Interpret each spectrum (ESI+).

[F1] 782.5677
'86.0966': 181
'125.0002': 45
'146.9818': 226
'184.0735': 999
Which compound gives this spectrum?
The ion is C42H82NNaO8P+. Class: Glycerophospholipids. Confidence 0.95. Retention 9.2 min.
Peaks: 146.9818 C2H5NaO4P+; 86.0966 C5H12N+

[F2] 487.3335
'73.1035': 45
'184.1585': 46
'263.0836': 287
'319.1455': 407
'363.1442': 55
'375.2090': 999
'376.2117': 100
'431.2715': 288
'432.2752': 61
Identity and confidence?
C30H48O3P+; most likely C30H47O3P as [M+H]+. No structure assigned. Class: Benzene and substituted derivatives. Confidence 0.98. Retention 9.2 min.
Chance of each structure for C30H47O3P [M+H]+: CCP(=O)(Oc1ccc(C(C)(C)C)cc1C(C)(C)C)Oc1ccc(C(C)(C)C)cc1C(C)(C)C (in silico), p=0.08; bis(2,4-ditert-butyl-6-methylphenyl) hydrogen phosphite, Cc1cc(C(C)(C)C)cc(C(C)(C)C)c1OP(O)Oc1c(C)cc(C(C)(C)C)cc1C(C)(C)C, p=0.06; bis(2,4-ditert-butylphenyl) ethyl phosphite, CCOP(Oc1ccc(C(C)(C)C)cc1C(C)(C)C)Oc1ccc(C(C)(C)C)cc1C(C)(C)C, p=0.04; bis(2,6-ditert-butyl-4-methylphenyl) hydrogen phosphite, Cc1cc(C(C)(C)C)c(OP(O)Oc2c(C(C)(C)C)cc(C)cc2C(C)(C)C)c(C(C)(C)C)c1, p=0.04; other, p=0.78
Peaks: 431.2715 C26H40O3P+; 375.2090 C22H32O3P+; 319.1455 C18H24O3P+; 263.0836 C14H16O3P+

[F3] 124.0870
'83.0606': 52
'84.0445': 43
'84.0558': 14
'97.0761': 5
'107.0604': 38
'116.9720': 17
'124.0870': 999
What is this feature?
The ion is C6H10N3+. Class: Diazines. Confidence 1.00. Retention 9.4 min.
Peaks: 124.0870 C6H10N3+ (precursor); 107.0604 C6H7N2+; 97.0761 C5H9N2+; 84.0558 C3H6N3+; 83.0606 C4H7N2+

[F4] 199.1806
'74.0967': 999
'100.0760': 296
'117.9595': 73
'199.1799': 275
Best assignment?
C11H23N2O+; most likely C11H22N2O as [M+H]+. No structure assigned. Class: Organic carbonic acids and derivatives. Confidence 0.94. Retention 9.5 min.
Chance of each structure for C11H22N2O [M+H]+: 3-cyclohexyl-1,1-diethylurea, CCN(CC)C(=O)NC1CCCCC1, p=0.19; other, p=0.81
Peaks: 199.1799 C11H23N2O+ (precursor); 100.0760 C5H10NO+; 74.0967 C4H12N+

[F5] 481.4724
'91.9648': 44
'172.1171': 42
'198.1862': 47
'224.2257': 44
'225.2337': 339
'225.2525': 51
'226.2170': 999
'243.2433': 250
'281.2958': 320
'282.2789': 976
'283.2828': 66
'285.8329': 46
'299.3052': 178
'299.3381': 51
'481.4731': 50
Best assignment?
C30H61N2O2+; most likely C30H60N2O2 as [M+H]+. No structure assigned. Confidence 0.95. Retention 9.7 min.
Chance of each structure for C30H60N2O2 [M+H]+: CCCCCCCCCCCCCCCC(=O)NCCNC(=O)CCCCCCCCCCC (in silico), p=0.18; other, p=0.82
Peaks: 481.4731 C30H61N2O2+ (precursor); 299.3052 C18H39N2O+; 282.2789 C18H36NO+; 281.2958 C18H37N2+; 243.2433 C14H31N2O+; 226.2170 C14H28NO+; 198.1862 C12H24NO+

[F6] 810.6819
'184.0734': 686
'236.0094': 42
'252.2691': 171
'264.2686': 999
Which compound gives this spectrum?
HexCer 18:1;O2/24:1, C48H91NO8, [M+H]+; hexosylceramide by its class-specific fragments. Retention 9.8 min.
Peaks: 264.2686 C18H34N+; 252.2691 C17H34N+

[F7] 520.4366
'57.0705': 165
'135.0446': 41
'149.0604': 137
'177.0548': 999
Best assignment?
C32H58NO4+; most likely C32H54O4 as [M+NH4]+. No structure assigned. Confidence 0.98. Retention 10.0 min.
Peaks: 177.0548 C10H9O3+; 149.0604 C9H9O2+; 135.0446 C8H7O2+; 57.0705 C4H9+

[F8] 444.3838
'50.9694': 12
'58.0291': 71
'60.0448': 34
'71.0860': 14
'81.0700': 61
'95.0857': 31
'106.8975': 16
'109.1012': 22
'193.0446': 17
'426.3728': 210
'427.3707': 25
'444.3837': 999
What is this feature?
The ion is C29H50NO2+. Confidence 0.99. Retention 10.1 min.
Peaks: 444.3837 C29H50NO2+ (precursor); 426.3728 C29H48NO+; 109.1012 C8H13+; 95.0857 C7H11+; 81.0700 C6H9+; 71.0860 C5H11+; 60.0448 C2H6NO+; 58.0291 C2H4NO+

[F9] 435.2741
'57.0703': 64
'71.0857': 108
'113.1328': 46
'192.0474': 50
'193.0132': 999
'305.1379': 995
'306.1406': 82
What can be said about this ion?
C25H39O6+; most likely C25H38O6 as [M+H]+. No structure assigned. Class: Benzene and substituted derivatives. Confidence 0.98. Retention 10.1 min.
Chance of each structure for C25H38O6 [M+H]+: 2,5-bis(2-ethylhexoxycarbonyl)benzoic acid, CCCCC(CC)COC(=O)c1ccc(C(=O)OCC(CC)CCCC)c(C(=O)O)c1, p=0.10; 2,4-Di-(2-ethylhexyl) trimellitate, CCCCC(CC)COC(=O)c1ccc(C(=O)O)c(C(=O)OCC(CC)CCCC)c1, p=0.06; 3,4-bis(2-ethylhexoxycarbonyl)benzoic acid, CCCCC(CC)COC(=O)c1ccc(C(=O)O)cc1C(=O)OCC(CC)CCCC, p=0.06; 2,5-bis(octoxycarbonyl)benzoic acid, CCCCCCCCOC(=O)c1ccc(C(=O)OCCCCCCCC)c(C(=O)O)c1, p=0.04; other, p=0.74
Peaks: 305.1379 C17H21O5+; 193.0132 C9H5O5+; 113.1328 C8H17+; 71.0857 C5H11+; 57.0703 C4H9+

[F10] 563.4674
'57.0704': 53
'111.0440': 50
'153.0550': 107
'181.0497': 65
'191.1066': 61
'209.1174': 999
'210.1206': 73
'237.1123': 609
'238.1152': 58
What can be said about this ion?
The ion is C35H63O5+. Confidence 0.98. Retention 10.3 min.
Peaks: 237.1123 C13H17O4+; 209.1174 C12H17O3+; 191.1066 C12H15O2+; 181.0497 C9H9O4+; 153.0550 C8H9O3+; 111.0440 C6H7O2+; 57.0704 C4H9+

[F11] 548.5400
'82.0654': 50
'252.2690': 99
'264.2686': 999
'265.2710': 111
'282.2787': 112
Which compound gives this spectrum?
Head-group and chain ions give ceramide: Cer 18:1;O2/18:0, C36H71NO3, [M+H-H2O]+. Double-bond positions are not determined. Retention 11.0 min.
Peaks: 282.2787 C18H36NO+; 264.2686 C18H34N+; 252.2690 C17H34N+; 82.0654 C5H8N+

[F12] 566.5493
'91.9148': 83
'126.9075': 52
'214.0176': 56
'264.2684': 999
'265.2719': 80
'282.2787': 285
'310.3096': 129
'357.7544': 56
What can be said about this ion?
Level 3: Cer 18:1;O2/18:0 | C36H71NO3 | [M+H]+. Retention 11.0 min.
Peaks: 310.3096 C20H40NO+; 282.2787 C18H36NO+; 264.2684 C18H34N+

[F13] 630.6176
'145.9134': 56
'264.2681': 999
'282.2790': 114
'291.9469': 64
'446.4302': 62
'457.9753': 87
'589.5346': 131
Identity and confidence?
Level 3: Cer 18:1;O2/24:1 | C42H81NO3 | [M+H-H2O]+. Retention 11.1 min.
Peaks: 282.2790 C18H36NO+; 264.2681 C18H34N+

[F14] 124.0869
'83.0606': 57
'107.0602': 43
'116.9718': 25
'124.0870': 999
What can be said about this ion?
The ion is C6H10N3+. Confidence 1.00. Retention 11.1 min.
Peaks: 124.0870 C6H10N3+ (precursor); 107.0602 C6H7N2+; 83.0606 C4H7N2+

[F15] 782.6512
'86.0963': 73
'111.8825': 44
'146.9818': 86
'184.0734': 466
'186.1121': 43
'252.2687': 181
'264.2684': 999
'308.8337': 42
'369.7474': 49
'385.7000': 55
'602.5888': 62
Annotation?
Fragments are those of a hexosylceramide. Mass fits HexCer 18:1;O2/22:1, C46H87NO8, as [M+H]+. Retention 11.7 min.
Peaks: 602.5888 C40H76NO2+; 264.2684 C18H34N+; 252.2687 C17H34N+; 186.1121 C9H16NO3+

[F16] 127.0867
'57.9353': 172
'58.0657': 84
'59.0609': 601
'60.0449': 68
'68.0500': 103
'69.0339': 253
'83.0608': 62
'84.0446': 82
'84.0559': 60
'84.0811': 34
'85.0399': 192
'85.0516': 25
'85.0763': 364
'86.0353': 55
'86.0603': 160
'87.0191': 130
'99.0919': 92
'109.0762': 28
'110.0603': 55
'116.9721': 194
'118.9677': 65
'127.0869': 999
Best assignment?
C6H11N2O+; most likely C6H10N2O as [M+H]+. No structure assigned. Confidence 0.91. Retention 11.7 min.
Chance of each structure for C6H10N2O [M+H]+: 2,4-dimethyl-4,5-dihydro-1H-pyrimidin-6-one, CC1=NC(C)CC(=O)N1, p=0.45; 2-methyl-1,4,5,6-tetrahydro-1,3-diazepin-7-one, CC1=NCCCC(=O)N1, p=0.06; other, p=0.49
Peaks: 127.0869 C6H11N2O+ (precursor); 110.0603 C6H8NO+; 109.0762 C6H9N2+; 99.0919 C5H11N2+; 86.0603 C4H8NO+; 85.0763 C4H9N2+; 85.0399 C3H5N2O+; 84.0811 C5H10N+; 84.0446 C4H6NO+; 83.0608 C4H7N2+; 69.0339 C4H5O+; 68.0500 C4H6N+; 60.0449 C2H6NO+; 59.0609 C2H7N2+; 58.0657 C3H8N+

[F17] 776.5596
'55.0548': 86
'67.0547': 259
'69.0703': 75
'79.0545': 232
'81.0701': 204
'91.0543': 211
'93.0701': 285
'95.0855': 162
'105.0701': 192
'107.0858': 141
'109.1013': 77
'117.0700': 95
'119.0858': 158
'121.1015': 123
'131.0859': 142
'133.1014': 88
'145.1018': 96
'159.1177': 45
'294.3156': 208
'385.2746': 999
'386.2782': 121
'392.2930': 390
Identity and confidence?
The ion is C45H79NO7P+. Class: Glycerophospholipids. Confidence 0.99. Retention 11.7 min.
Peaks: 392.2930 C20H43NO4P+; 385.2746 C25H37O3+; 294.3156 C20H40N+; 159.1177 C12H15+; 145.1018 C11H13+; 133.1014 C10H13+; 131.0859 C10H11+; 121.1015 C9H13+; 119.0858 C9H11+; 117.0700 C9H9+; 109.1013 C8H13+; 107.0858 C8H11+; 105.0701 C8H9+; 95.0855 C7H11+; 93.0701 C7H9+; 91.0543 C7H7+; 81.0701 C6H9+; 79.0545 C6H7+; 69.0703 C5H9+; 67.0547 C5H7+; 55.0548 C4H7+

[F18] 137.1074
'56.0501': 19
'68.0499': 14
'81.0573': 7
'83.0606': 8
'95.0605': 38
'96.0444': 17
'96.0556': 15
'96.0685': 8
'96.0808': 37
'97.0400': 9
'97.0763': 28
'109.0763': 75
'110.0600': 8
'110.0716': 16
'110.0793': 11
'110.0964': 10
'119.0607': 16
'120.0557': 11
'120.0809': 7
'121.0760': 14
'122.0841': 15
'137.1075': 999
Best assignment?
The ion is C8H13N2+. Confidence 0.98. Retention 11.7 min.
Peaks: 137.1075 C8H13N2+ (precursor); 122.0841 C7H10N2+•; 121.0760 C7H9N2+; 120.0809 C8H10N+; 110.0964 C7H12N+; 109.0763 C6H9N2+; 97.0763 C5H9N2+; 96.0808 C6H10N+; 95.0605 C5H7N2+; 83.0606 C4H7N2+; 68.0499 C4H6N+; 56.0501 C3H6N+

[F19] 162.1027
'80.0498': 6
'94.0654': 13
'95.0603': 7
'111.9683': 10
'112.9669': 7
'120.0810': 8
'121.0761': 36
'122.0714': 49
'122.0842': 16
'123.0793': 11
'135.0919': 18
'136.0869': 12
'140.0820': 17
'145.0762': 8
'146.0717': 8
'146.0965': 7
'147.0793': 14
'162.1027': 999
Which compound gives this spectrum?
The ion is C9H12N3+. Confidence 1.00. Retention 11.8 min.
Peaks: 162.1027 C9H12N3+ (precursor); 147.0793 C8H9N3+•; 146.0717 C8H8N3+; 145.0762 C9H9N2+; 136.0869 C7H10N3+; 135.0919 C8H11N2+; 122.0842 C7H10N2+•; 122.0714 C6H8N3+; 121.0761 C7H9N2+; 120.0810 C8H10N+; 95.0603 C5H7N2+; 94.0654 C6H8N+; 80.0498 C5H6N+

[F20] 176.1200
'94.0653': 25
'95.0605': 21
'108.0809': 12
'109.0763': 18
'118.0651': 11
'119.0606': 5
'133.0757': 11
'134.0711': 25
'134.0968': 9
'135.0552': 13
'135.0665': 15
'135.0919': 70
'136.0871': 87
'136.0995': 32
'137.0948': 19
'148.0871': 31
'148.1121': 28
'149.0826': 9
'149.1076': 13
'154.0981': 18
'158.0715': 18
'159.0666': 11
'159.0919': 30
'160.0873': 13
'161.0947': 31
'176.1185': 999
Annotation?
The ion is C10H14N3+. Confidence 0.92. Retention 11.8 min.
Peaks: 176.1185 C10H14N3+ (precursor); 161.0947 C9H11N3+•; 160.0873 C9H10N3+; 159.0919 C10H11N2+; 149.1076 C9H13N2+; 148.0871 C8H10N3+; 136.0995 C8H12N2+•; 136.0871 C7H10N3+; 135.0919 C8H11N2+; 134.0968 C9H12N+; 134.0711 C7H8N3+; 133.0757 C8H9N2+; 119.0606 C7H7N2+; 118.0651 C8H8N+; 109.0763 C6H9N2+; 108.0809 C7H10N+; 95.0605 C5H7N2+; 94.0653 C6H8N+

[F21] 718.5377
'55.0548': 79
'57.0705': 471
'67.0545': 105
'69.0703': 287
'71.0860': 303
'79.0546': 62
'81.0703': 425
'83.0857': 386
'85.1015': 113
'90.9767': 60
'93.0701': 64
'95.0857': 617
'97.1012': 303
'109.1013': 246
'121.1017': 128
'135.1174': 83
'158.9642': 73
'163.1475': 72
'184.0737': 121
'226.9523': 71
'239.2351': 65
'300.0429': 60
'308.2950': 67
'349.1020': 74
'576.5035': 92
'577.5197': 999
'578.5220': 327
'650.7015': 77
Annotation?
The ion is C39H77NO8P+. Class: Glycerophospholipids. Confidence 1.00. Retention 11.8 min.
Peaks: 577.5197 C37H69O4+; 308.2950 C20H38NO+; 184.0737 C5H15NO4P+; 163.1475 C12H19+; 135.1174 C10H15+; 121.1017 C9H13+; 109.1013 C8H13+; 97.1012 C7H13+; 95.0857 C7H11+; 93.0701 C7H9+; 85.1015 C6H13+; 83.0857 C6H11+; 81.0703 C6H9+; 79.0546 C6H7+; 71.0860 C5H11+; 69.0703 C5H9+; 67.0545 C5H7+; 57.0705 C4H9+; 55.0548 C4H7+

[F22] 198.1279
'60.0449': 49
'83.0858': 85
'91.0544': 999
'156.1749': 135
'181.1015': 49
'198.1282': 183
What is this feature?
The ion is C14H16N+. Class: Benzene and substituted derivatives. Confidence 1.00. Retention 11.8 min.
Peaks: 198.1282 C14H16N+ (precursor); 181.1015 C14H13+; 91.0544 C7H7+; 83.0858 C6H11+

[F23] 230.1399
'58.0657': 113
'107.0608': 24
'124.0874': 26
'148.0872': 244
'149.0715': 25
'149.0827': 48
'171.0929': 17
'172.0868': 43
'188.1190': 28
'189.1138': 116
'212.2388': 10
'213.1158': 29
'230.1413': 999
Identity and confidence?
The ion is C12H16N5+. Class: Diazines. Confidence 1.00. Retention 11.8 min.
Peaks: 230.1413 C12H16N5+ (precursor); 189.1138 C10H13N4+; 188.1190 C11H14N3+; 172.0868 C10H10N3+; 149.0827 C7H9N4+; 148.0872 C8H10N3+; 124.0874 C6H10N3+; 107.0608 C6H7N2+; 58.0657 C3H8N+

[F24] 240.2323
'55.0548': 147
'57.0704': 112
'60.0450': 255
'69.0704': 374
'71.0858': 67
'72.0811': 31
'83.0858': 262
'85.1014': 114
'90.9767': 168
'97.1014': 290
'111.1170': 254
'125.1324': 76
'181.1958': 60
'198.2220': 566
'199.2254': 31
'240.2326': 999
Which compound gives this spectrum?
The ion is C15H30NO+. Confidence 1.00. Retention 11.8 min.
Peaks: 240.2326 C15H30NO+ (precursor); 198.2220 C13H28N+; 181.1958 C13H25+; 125.1324 C9H17+; 111.1170 C8H15+; 97.1014 C7H13+; 85.1014 C6H13+; 83.0858 C6H11+; 72.0811 C4H10N+; 71.0858 C5H11+; 69.0704 C5H9+; 60.0450 C2H6NO+; 57.0704 C4H9+; 55.0548 C4H7+

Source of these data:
Species: Mus musculus
Instrument: Q Exactive
Preparation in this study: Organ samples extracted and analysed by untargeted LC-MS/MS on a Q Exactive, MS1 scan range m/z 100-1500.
Sex: female
Material: brain
Study: ABX 3D Mouse Plates 22-28
Repository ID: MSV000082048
